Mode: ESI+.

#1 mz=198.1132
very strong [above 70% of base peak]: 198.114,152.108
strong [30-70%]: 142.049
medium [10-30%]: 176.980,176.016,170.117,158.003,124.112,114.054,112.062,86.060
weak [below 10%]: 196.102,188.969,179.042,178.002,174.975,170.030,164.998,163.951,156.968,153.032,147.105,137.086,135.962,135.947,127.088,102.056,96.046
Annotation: Composition C10H16NO3+; not identified further. (p = 0.92). Retention time: 2.4 min.
Assigned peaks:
198.114 precursor
170.117 C9H16NO2+
152.108 C9H14NO+
142.049 C6H8NO3+
124.112 C8H14N+
114.054 C5H8NO2+
102.056 C4H8NO2+
96.046 C5H6NO+
86.060 C4H8NO+

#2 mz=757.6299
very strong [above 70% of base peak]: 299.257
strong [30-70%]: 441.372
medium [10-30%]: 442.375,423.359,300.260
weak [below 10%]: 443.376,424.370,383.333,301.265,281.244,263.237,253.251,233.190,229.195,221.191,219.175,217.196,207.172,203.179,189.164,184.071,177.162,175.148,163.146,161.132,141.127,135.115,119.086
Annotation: Composition C48H85O6+; not identified further. (p = 0.92). Retention time: 6.5 min.
Assigned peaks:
441.372 C30H49O2+
423.359 C30H47O+
299.257 C18H35O3+

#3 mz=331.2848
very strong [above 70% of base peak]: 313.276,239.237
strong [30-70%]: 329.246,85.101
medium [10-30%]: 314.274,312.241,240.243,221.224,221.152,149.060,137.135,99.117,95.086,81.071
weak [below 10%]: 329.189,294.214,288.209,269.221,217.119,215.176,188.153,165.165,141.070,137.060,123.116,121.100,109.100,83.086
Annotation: C19H38O4, [M+H]+: MG 16:0 or an isomer (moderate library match). The spectrum does not separate it from Ceratodictyol. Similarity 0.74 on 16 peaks. Retention time: 7.0 min.
Assigned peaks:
313.276 C19H37O3+
239.237 C16H31O+
165.165 C12H21+
123.116 C9H15+
109.100 C8H13+
95.086 C7H11+
85.101 C6H13+
83.086 C6H11+
81.071 C6H9+

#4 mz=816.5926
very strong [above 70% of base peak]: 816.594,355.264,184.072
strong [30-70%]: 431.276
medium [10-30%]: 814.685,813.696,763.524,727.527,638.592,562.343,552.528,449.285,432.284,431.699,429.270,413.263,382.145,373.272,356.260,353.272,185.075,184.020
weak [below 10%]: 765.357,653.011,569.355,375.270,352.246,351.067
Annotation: Level 3: PC O-40:8 | C48H82NO7P | [M+H]+. Retention time: 6.6 min.
Assigned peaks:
816.594 precursor
727.527 C48H72O3P+
449.285 C26H42O4P+
375.270 C27H35O+
373.272 C24H37O3+
356.260 C23H34NO2+
355.264 C24H35O2+

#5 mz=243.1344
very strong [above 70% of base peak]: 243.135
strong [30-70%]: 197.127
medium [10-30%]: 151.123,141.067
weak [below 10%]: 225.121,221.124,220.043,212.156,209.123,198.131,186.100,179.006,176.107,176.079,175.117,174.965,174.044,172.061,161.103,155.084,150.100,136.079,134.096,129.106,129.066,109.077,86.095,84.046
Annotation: Likely formula C11H18N2O4 ([M+H]+, ion C11H19N2O4+). (p = 0.90). Retention time: 0.6 min.
Ranked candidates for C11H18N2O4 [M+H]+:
CC(C)CC(NC(CCC#N)C(=O)O)C(=O)O (in silico) (11%)
CC(C)CC(NC1=NC(C(=O)O)CC1)C(=O)O (in silico) (3%)
none of these (86%)
Assigned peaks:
243.135 precursor
197.127 C10H17N2O2+
172.061 C7H10NO4+
151.123 C9H15N2+
141.067 C6H9N2O2+
134.096 C9H12N+
129.066 C5H9N2O2+
109.077 C6H9N2+
86.095 C5H12N+
84.046 C4H6NO+

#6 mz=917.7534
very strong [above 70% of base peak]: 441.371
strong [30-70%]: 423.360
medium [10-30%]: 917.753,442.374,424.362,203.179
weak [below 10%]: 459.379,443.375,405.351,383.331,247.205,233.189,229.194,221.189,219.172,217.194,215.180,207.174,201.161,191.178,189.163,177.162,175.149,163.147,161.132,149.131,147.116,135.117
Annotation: Composition C60H101O6+; not identified further. (p = 0.97). Retention time: 6.5 min.
Assigned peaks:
917.753 precursor
441.371 C30H49O2+
423.360 C30H47O+
383.331 C27H43O+
247.205 C17H27O+
233.189 C16H25O+
229.194 C17H25+
221.189 C15H25O+
217.194 C16H25+
215.180 C16H23+
207.174 C14H23O+
203.179 C15H23+
189.163 C14H21+
175.149 C13H19+
163.147 C12H19+
161.132 C12H17+

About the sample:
Organism: Homo sapiens
Instrument: impact
Clinical group: healthy
Material: feces
Method: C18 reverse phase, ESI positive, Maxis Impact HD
Extract: ethanol-water (9:1)
Time: day 18
Data set: Malawi Legume Study
Repository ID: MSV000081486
